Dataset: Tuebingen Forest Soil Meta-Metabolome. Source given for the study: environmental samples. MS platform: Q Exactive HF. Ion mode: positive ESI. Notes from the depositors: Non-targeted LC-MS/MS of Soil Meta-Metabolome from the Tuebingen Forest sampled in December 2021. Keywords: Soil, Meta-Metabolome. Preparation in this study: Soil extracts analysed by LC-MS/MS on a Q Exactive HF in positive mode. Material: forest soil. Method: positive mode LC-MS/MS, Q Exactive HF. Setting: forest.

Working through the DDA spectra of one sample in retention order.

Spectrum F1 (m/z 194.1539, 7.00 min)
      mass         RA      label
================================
    55.055          2
    60.045         15 C2H6NO+ loss of C10H14
    67.055          2
    69.071          6 C5H9+ loss of C7H11NO
    79.055         21 C6H7+ loss of C6H13NO
    81.070         10 C6H9+ loss of C6H11NO
    83.086          2
    91.055          2
    93.070         46 C7H9+ loss of C5H11NO
    94.074          4
    95.086          9 C7H11+ loss of C5H9NO
    97.101          2
   107.086         38 C8H11+ loss of C4H9NO
   108.089          3
   109.101          3
   113.096          2
   121.101          7
   123.117          2
   135.117        100
   136.120         13
   137.133          4 C10H17+ loss of C2H3NO
   152.143         15 C10H18N+ loss of C2H2O
   153.147          2
   155.086          2
   177.164         11
   178.167          2
   182.109          2
   194.154         12 precursor
Identity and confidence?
Ion formula C12H20NO+; adduct and structure open.

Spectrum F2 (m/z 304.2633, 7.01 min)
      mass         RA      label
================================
    60.045         32  C2H6NO+
    69.070         16    C5H9+
    81.070         36    C6H9+
    93.070         19    C7H9+
    95.086         53   C7H11+
   105.070         23 C8H9+ loss of C12H25NO
   107.086         52 C8H11+ loss of C12H23NO
   109.101         35 C8H13+ loss of C12H21NO
   119.086         22 C9H11+ loss of C11H23NO
   121.101         76
   123.044         44
   123.117         16
   133.101         43
   135.117         21
   137.132         34 C10H17+ loss of C10H17NO
   149.132         19
   159.117         15
   161.060         83
   162.063         99
   174.063         15
   187.075         17
   188.078         33
   227.143         14
   244.142         22
   245.153         25
   245.226        100 C18H29+ loss of C2H5NO
   246.229         25
   304.263         60 precursor
Which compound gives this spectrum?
Ion formula C20H34NO+; adduct and structure open.

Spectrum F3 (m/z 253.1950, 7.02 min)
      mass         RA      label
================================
    60.045          9
    69.070          9 C5H9+ loss of C14H16
    81.070         17 C6H9+ loss of C13H16
    95.086         21 C7H11+ loss of C12H14
   109.101         13 C8H13+ loss of C11H12
   117.070          9 C9H9+ loss of C10H16
   119.086          9 C9H11+ loss of C10H14
   121.101          8
   123.117          8
   131.086         18
   133.101         12
   143.086         13 C11H11+ loss of C8H14
   145.101         10
   147.117         11
   155.085         41 C12H11+ loss of C7H14
   157.101         12
   159.117         21
   169.101         17 C13H13+ loss of C6H12
   171.117         26
   173.132         31
   183.117         22 C14H15+ loss of C5H10
   185.132         17
   197.132         35 C15H17+ loss of C4H8
   199.148         10 C15H19+ loss of C4H6
   211.148         40 C16H19+ loss of C3H6
   212.152          8
   238.171          8 C18H22+•
   253.195        100 precursor
Best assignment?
Ion formula C19H25+; adduct and structure open.

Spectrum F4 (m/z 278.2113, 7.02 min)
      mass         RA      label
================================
    60.045         38  C2H6NO+
    67.055         12    C5H7+
    69.071         13    C5H9+
    81.070         34 C6H9+ loss of C11H19NO2
    93.070         18 C7H9+ loss of C10H19NO2
    95.086         37 C7H11+ loss of C10H17NO2
   105.070         16 C8H9+ loss of C9H19NO2
   107.086         25 C8H11+ loss of C9H17NO2
   109.101         35 C8H13+ loss of C9H15NO2
   119.086         18 C9H11+ loss of C8H17NO2
   121.101         26
   123.117         19
   133.101         16
   135.117         21
   145.101         14
   147.117         13
   159.117         14
   161.132         11
   173.133         10
   191.179         18 C14H23+ loss of C3H5NO2
   195.116         13
   201.164         17 C15H21+ loss of C2H7NO2
   203.179         14 C15H23+ loss of C2H5NO2
   219.174        100 C15H23O+ loss of C2H5NO
   220.178         21
   221.190         14 C15H25O+ loss of C2H3NO
   233.153         13 C15H21O2+ loss of C2H7N
   278.211         21 precursor
Annotation?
Ion formula C17H28NO2+; adduct and structure open.

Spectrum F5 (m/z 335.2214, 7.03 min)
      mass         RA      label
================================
    69.070         18    C5H9+
    81.070         34    C6H9+
    93.070         25    C7H9+
    95.086         33   C7H11+
   105.070         19    C8H9+
   107.086         40   C8H11+
   109.101         42   C8H13+
   119.086         32   C9H11+
   121.101         75
   123.117         30
   125.096         25  C8H13O+
   133.101         24
   135.080         20  C9H11O+
   135.117         23
   145.101         83
   147.117         59
   159.117         29
   161.132         21
   163.112        100 C11H15O+ loss of C9H16O3
   173.132         22
   181.122         44 C11H17O2+ loss of C9H14O2
   243.210         28 C18H27+ loss of C2H4O4
   253.195         49 C19H25+ loss of CH6O4
   271.205         75 C19H27O+ loss of CH2O2 + H2O
   272.209         18
   289.216         22 C19H29O2+ loss of CH2O2
   299.200         22 C20H27O2+ loss of 2 H2O
   317.211         18 C20H29O3+ loss of H2O
Identity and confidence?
Ion C20H31O4+, likely [M+H]+ of C20H30O4; structure open.
Ranked candidates for C20H30O4 [M+H]+: C=CC1(C)CC(O)C2(CCC3C(C)(C(=O)O)CCCC3(C)C2=O)C1 0.13; CC1(C(=O)O)CCCC2(C)C3CCC4CC3(CCC12)CC4C(=O)O 0.06; CC(C)C1=CC23CCC4C(C)(C(=O)O)CCCC4(C)C2CC1OO3 0.05; CC1C(=O)C23CCC4C(C)(C(=O)O)CCCC4(C)C2(O)CCC1C3 0.04; Agathic acid, C=C1CCC2C(C)(C(=O)O)CCCC2(C)C1CCC(C)=CC(=O)O 0.03; not listed 0.69

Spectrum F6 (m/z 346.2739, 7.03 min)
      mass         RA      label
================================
    60.045         73  C2H6NO+
    69.071         35    C5H9+
    71.050         37   C4H7O+
    81.070         88    C6H9+
    93.070         45    C7H9+
    95.086         79   C7H11+
   105.070         40    C8H9+
   107.086         85   C8H11+
   109.101         83   C8H13+
   119.086         45   C9H11+
   121.101         66
   123.117         43
   133.101         47
   135.117         44
   145.101         41
   147.117         55
   159.117         55
   161.133         37
   171.117         36
   173.132         54
   177.164         35 C13H21+ loss of C9H15NO2
   199.112         35
   215.143         58 C15H19O+ loss of C7H17NO
   217.122         70 C14H17O2+ loss of C8H19N
   269.225         53
   285.185         32
   287.236         48
   346.274        100 precursor
What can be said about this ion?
Ion formula C22H36NO2+; adduct and structure open.

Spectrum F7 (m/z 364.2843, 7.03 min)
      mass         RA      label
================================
    60.045         64  C2H6NO+
    69.071         21    C5H9+
    74.097         67  C4H12N+
    81.070         42    C6H9+
    93.070         33    C7H9+
    95.086         55   C7H11+
   105.070         22    C8H9+
   107.086         46   C8H11+
   109.101         44   C8H13+
   119.086         27   C9H11+
   121.101         44
   123.117         23
   131.086         21
   133.101         28
   135.117         28
   137.132         17  C10H17+
   145.101         26
   147.117         19
   149.096         23 C10H13O+
   149.132         22
   159.117         22
   161.132         18
   163.148         22  C12H19+
   173.132         21
   191.179        100 C14H23+ loss of C8H15NO3
   269.226         24 C20H29+ loss of C2H9NO3
   346.274         39 C22H36NO2+ loss of H2O
   364.284         98 precursor
Annotation?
Ion formula C22H38NO3+; adduct and structure open.

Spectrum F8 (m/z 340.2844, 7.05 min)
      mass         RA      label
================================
    55.055         27    C4H7+
    60.045        100  C2H6NO+
    67.055         17    C5H7+
    69.070         58    C5H9+
    74.097         22  C4H12N+
    81.070         34    C6H9+
    83.086         48   C6H11+
    93.070         16    C7H9+
    95.086         43   C7H11+
    97.102         34   C7H13+
   107.086         24   C8H11+
   109.101         26   C8H13+
   114.128         49  C7H16N+
   119.086         15   C9H11+
   121.101         21
   133.101         36
   145.101         27
   147.117         19
   155.085         21 C12H11+ loss of C8H27NO3
   159.117         20
   161.096         82 C11H13O+ loss of C9H25NO2
   173.132         19
   185.132         17
   280.263         46 C18H34NO+ loss of C2H4O2
   283.206         28
   298.274         75 C18H36NO2+ loss of C2H2O
   299.278         18
   340.285         86 precursor
What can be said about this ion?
Ion formula C20H38NO3+; adduct and structure open.

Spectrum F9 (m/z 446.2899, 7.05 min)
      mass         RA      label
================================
    60.045         17  C2H6NO+
    72.081          7  C4H10N+
    74.097          6  C4H12N+
    81.070          7    C6H9+
    95.086         10   C7H11+
   109.101          8   C8H13+
   114.092          8 C6H12NO+
   121.101          7
   123.117         13
   131.086         11
   133.101          9
   135.117          6
   145.101          8
   147.117         14
   157.101          7
   159.117         17
   161.132         31
   171.117          7
   173.132         39
   174.136          6
   185.132         10
   187.148         14  C14H19+
   199.148         11  C15H19+
   213.163         27  C16H21+
   269.226        100 C20H29+ loss of C6H11NO5
   270.229         23
   387.252         15 C24H35O4+ loss of C2H5NO
   446.289         25 precursor
Identity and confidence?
Ion formula C26H40NO5+; adduct and structure open.

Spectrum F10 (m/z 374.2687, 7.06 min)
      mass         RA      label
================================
    60.045         19  C2H6NO+
    72.081          8  C4H10N+
    74.097          5  C4H12N+
    95.086          5   C7H11+
   109.101         15   C8H13+
   114.091          6 C6H12NO+
   121.101          8
   123.117          6
   131.086          7
   133.101         21
   147.117         49
   148.120          7
   159.117         12
   171.117          5
   173.132         26
   185.132          7
   199.148         31 C15H19+ loss of C8H17NO3
   200.151          5
   207.138         38 C13H19O2+ loss of C10H17NO
   208.141          6
   213.164          6 C16H21+ loss of C7H15NO3
   255.210        100 C19H27+ loss of C4H9NO3
   256.214         24
   259.169          5 C17H23O2+ loss of C6H13NO
   283.205          5 C20H27O+ loss of C3H9NO2
   315.231         54 C21H31O2+ loss of C2H5NO
   316.235         15
   374.268          8 precursor
Which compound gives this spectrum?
Ion C23H36NO3+, likely [M+H]+ of C23H35NO3; structure open. Likely class: Prenol lipids.

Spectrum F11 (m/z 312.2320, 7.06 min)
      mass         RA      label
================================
    60.045         13  C2H6NO+
    81.070         13    C6H9+
    95.086         17   C7H11+
   105.070         12    C8H9+
   107.086         19   C8H11+
   109.101         21   C8H13+
   121.101         19
   131.086         18
   133.101         26
   143.085         17 C11H11+ loss of C10H19NO
   145.101         17
   147.117         53
   155.085         30 C12H11+ loss of C9H19NO
   157.101         17
   159.117         23
   171.117         84
   172.120         11
   173.133         26
   183.117         23 C14H15+ loss of C7H15NO
   185.133         15
   197.132         24 C15H17+ loss of C6H13NO
   199.148         42 C15H19+ loss of C6H11NO
   211.148         43 C16H19+ loss of C5H11NO
   230.154         37 C15H20NO+ loss of C6H10
   253.159         27 C18H21O+ loss of C3H9N
   253.195         81 C19H25+ loss of C2H5NO
   254.198         19
   255.210        100 C19H27+ loss of C2H3NO
Annotation?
Ion formula C21H30NO+; adduct and structure open.

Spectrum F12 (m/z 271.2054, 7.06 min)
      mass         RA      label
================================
    69.070         40    C5H9+
    81.070         70 C6H9+ loss of C13H18O
    93.070         41 C7H9+ loss of C12H18O
    95.086         81 C7H11+ loss of C12H16O
   105.070         40 C8H9+ loss of C11H18O
   107.086         47 C8H11+ loss of C11H16O
   109.101        100 C8H13+ loss of C11H14O
   119.086         43 C9H11+ loss of C10H16O
   121.101         43
   123.117         36
   131.086         45
   133.101         49
   145.101         64
   147.117         64
   149.060         65
   155.085         50 C12H11+ loss of C7H16O
   159.117         98
   169.101         35 C13H13+ loss of C6H14O
   171.117         73
   173.132         65
   175.112         55 C12H15O+ loss of C7H12
   185.133         35
   189.127         44 C13H17O+ loss of C6H10
   197.132         54 C15H17+ loss of C4H10O
   201.127         37 C14H17O+ loss of C5H10
   211.148         43 C16H19+ loss of C3H8O
   253.194         45 C19H25+ loss of H2O
   271.207         97 precursor
Which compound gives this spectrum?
Ion formula C19H27O+; adduct and structure open.

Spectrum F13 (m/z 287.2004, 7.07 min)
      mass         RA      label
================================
    69.070         25    C5H9+
    81.070         45    C6H9+
    93.070         27 C7H9+ loss of C12H18O2
    95.086         52 C7H11+ loss of C12H16O2
   105.070         26 C8H9+ loss of C11H18O2
   107.086         36 C8H11+ loss of C11H16O2
   109.102         36 C8H13+ loss of C11H14O2
   119.086         32 C9H11+ loss of C10H16O2
   121.101         35
   123.117         17
   131.086         17
   133.101         34
   135.117         27
   143.085         18 C11H11+ loss of C8H16O2
   145.101         31
   147.117         35
   149.096         25 C10H13O+ loss of C9H14O
   157.101         21
   159.117         40
   161.133         18
   171.117         27
   173.133         33
   185.132         38
   187.148         19 C14H19+ loss of C5H8O2
   199.148         28 C15H19+ loss of C4H8O2
   241.195         62 C18H25+ loss of CH2O2
   243.211         31 C18H27+ loss of CO2
   287.201        100 precursor
What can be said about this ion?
Ion formula C19H27O2+; adduct and structure open.

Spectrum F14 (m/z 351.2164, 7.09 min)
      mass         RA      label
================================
    60.045         18
    71.050         34   C4H7O+
    74.097         47
    81.070         20    C6H9+
    95.086         26   C7H11+
   105.070         20    C8H9+
   107.086         69   C8H11+
   109.101         28   C8H13+
   119.086         18   C9H11+
   121.101         29
   123.117         24
   125.060         21  C7H9O2+
   133.101         23
   143.085         29  C11H11+
   147.117         22
   149.096         18 C10H13O+
   157.101         19
   159.117         21
   161.133         24
   167.107        100 C10H15O2+ loss of C10H16O3
   173.132         38
   199.148         71 C15H19+ loss of C5H12O5
   217.159         86 C15H21O+ loss of C5H10O4
   241.195         25 C18H25+ loss of C2H6O5
   259.205         24 C18H27O+ loss of C2H4O4
   269.190         39 C19H25O+ loss of CH6O4
   287.200         85 C19H27O2+ loss of CH2O2 + H2O
   288.204         22
Identity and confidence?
Ion C20H31O5+, likely [M+H]+ of C20H30O5; structure open.

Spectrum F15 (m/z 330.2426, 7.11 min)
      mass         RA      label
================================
    60.045         56  C2H6NO+
    81.070         46    C6H9+
    93.070         30    C7H9+
    95.086         58   C7H11+
   105.070         31    C8H9+
   107.086         55   C8H11+
   109.101         96   C8H13+
   119.086         43   C9H11+
   121.101         47
   123.117         30
   133.101         58
   135.117         28
   145.101         28
   147.080         86 C10H11O+ loss of C11H21NO
   147.117         85
   149.096         56 C10H13O+ loss of C11H19NO
   155.085         62 C12H11+ loss of C9H21NO2
   159.117         38
   173.132         28
   197.133         47 C15H17+ loss of C6H15NO2
   199.148         34 C15H19+ loss of C6H13NO2
   211.148         77 C16H19+ loss of C5H13NO2
   253.195         67 C19H25+ loss of C2H7NO2
   269.190         30 C19H25O+ loss of C2H7NO
   271.205        100 C19H27O+ loss of C2H5NO
   285.185         51 C19H25O2+ loss of C2H7N
   287.200         37 C19H27O2+ loss of C2H5N
   330.242         56 precursor
Identity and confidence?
Ion formula probably C21H32NO2+.

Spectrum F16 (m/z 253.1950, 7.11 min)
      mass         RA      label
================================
    69.071          4
    81.070          4 C6H9+ loss of C13H16
    93.070          2
    95.086          5 C7H11+ loss of C12H14
   107.086          2
   109.102          2
   121.101          3
   131.086          4
   133.101          3
   141.070          2
   143.086          3
   147.117          2
   155.085        100 C12H11+ loss of C7H14
   156.089         14
   157.102          3
   159.117          6
   169.101          7 C13H13+ loss of C6H12
   171.117          5
   173.133          6
   183.117          6 C14H15+ loss of C5H10
   185.133          3
   197.132         47 C15H17+ loss of C4H8
   198.136          9
   199.149          3
   210.140          3
   211.148         52 C16H19+ loss of C3H6
   212.151         11
   253.195         29 precursor
What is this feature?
Ion formula C19H25+; adduct and structure open.

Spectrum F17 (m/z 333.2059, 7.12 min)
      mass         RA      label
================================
    60.045         22
    69.071         22    C5H9+
    81.070         35    C6H9+
    93.070         29    C7H9+
    95.086         46   C7H11+
   105.070         26    C8H9+
   107.086         65   C8H11+
   109.101         48   C8H13+
   119.086         28   C9H11+
   121.101         52
   123.117         26
   125.096         29  C8H13O+
   133.101         42
   135.117         32
   145.101         33
   147.117         42
   149.096         30 C10H13O+ loss of C10H16O3
   159.117         37
   161.132         34
   167.107         24 C10H15O2+ loss of C10H14O2
   173.133         27
   199.148         24 C15H19+ loss of C5H10O4
   243.211         31 C18H27+ loss of C2H2O4
   253.195         24 C19H25+ loss of CH4O4
   269.190         43 C19H25O+ loss of CH2O2 + H2O
   271.205        100 C19H27O+ loss of CH2O3
   287.200         46 C19H27O2+ loss of CH2O2
   333.205         25 precursor
What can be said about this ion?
Ion formula C20H29O4+; adduct and structure open.

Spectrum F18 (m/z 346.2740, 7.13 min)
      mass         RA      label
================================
    60.045         46  C2H6NO+
    81.070         51    C6H9+
    93.070         33    C7H9+
    95.086         60   C7H11+
    96.081         31  C6H10N+
   105.070         26    C8H9+
   107.086        100   C8H11+
   109.101         43   C8H13+
   119.086         31   C9H11+
   121.101         54
   123.117         28
   133.101         33
   135.117         28
   145.101         24
   147.117         42
   159.117         31
   161.132         31
   167.107         34 C10H15O2+ loss of C12H21N
   173.132         27
   177.164         33 C13H21+ loss of C9H15NO2
   199.112         29
   217.122         56 C14H17O2+ loss of C8H19N
   269.190         27 C19H25O+ loss of C3H11NO
   269.226         52 C20H29+ loss of C2H7NO2
   287.237         30 C20H31O+ loss of C2H5NO
   304.263         24 C20H34NO+ loss of C2H2O
   328.263         23 C22H34NO+ loss of H2O
   346.274         65 precursor
What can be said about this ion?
Ion formula C22H36NO2+; adduct and structure open.

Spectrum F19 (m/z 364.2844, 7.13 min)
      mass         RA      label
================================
    60.045         90  C2H6NO+
    69.071         36    C5H9+
    74.097         83  C4H12N+
    81.070         76    C6H9+
    93.070         49    C7H9+
    95.086         95   C7H11+
   105.070         35    C8H9+
   107.086         98   C8H11+
   109.101         77   C8H13+
   119.086         59   C9H11+
   121.101         71
   123.117         42
   133.101         54
   135.117         58
   145.101         36
   147.117         53
   149.096         31 C10H13O+
   149.132         33
   159.117         39
   161.132         36
   163.148         46  C12H19+
   167.107         51 C10H15O2+ loss of C12H23NO
   173.132         25
   175.148         29 C13H19+ loss of C9H19NO3
   191.179         92 C14H23+ loss of C8H15NO3
   269.227         28 C20H29+ loss of C2H9NO3
   346.274         31 C22H36NO2+ loss of H2O
   364.284        100 precursor
Identity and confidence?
Ion formula C22H38NO3+; adduct and structure open.

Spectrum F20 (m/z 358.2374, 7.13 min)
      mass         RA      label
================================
    60.045         24
    79.055          8    C6H7+
    93.070          9    C7H9+
    95.086         14   C7H11+
   105.070          7    C8H9+
   107.086         35   C8H11+
   109.101         12   C8H13+
   121.101         32
   131.086         53
   132.089          7
   133.101         21
   143.085          6  C11H11+
   145.101         52
   146.105          7
   147.117         14
   157.101         10
   159.117         20
   171.117         32
   172.120          6
   183.117          7 C14H15+ loss of C8H17NO3
   193.122         13 C12H17O2+ loss of C10H15NO
   197.132         24 C15H17+ loss of C7H15NO3
   211.148         10 C16H19+ loss of C6H13NO3
   246.221         14
   253.195         37 C19H25+ loss of C3H7NO3
   254.198         10
   299.200        100 C20H27O2+ loss of C2H5NO
   300.204         25
Identity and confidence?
Level 3: related to the [M+CH3CN+H]+ ion of a known compound, C=CC1(C)C=C2C(O)CC3C(C)(C(=O)O)CCCC3(C)C2CC1, with -H2 (-2.0157 Da). 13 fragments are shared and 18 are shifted. Ion C22H32NO3+, neutral C20H28O3. The scaffold is a hypothesis.
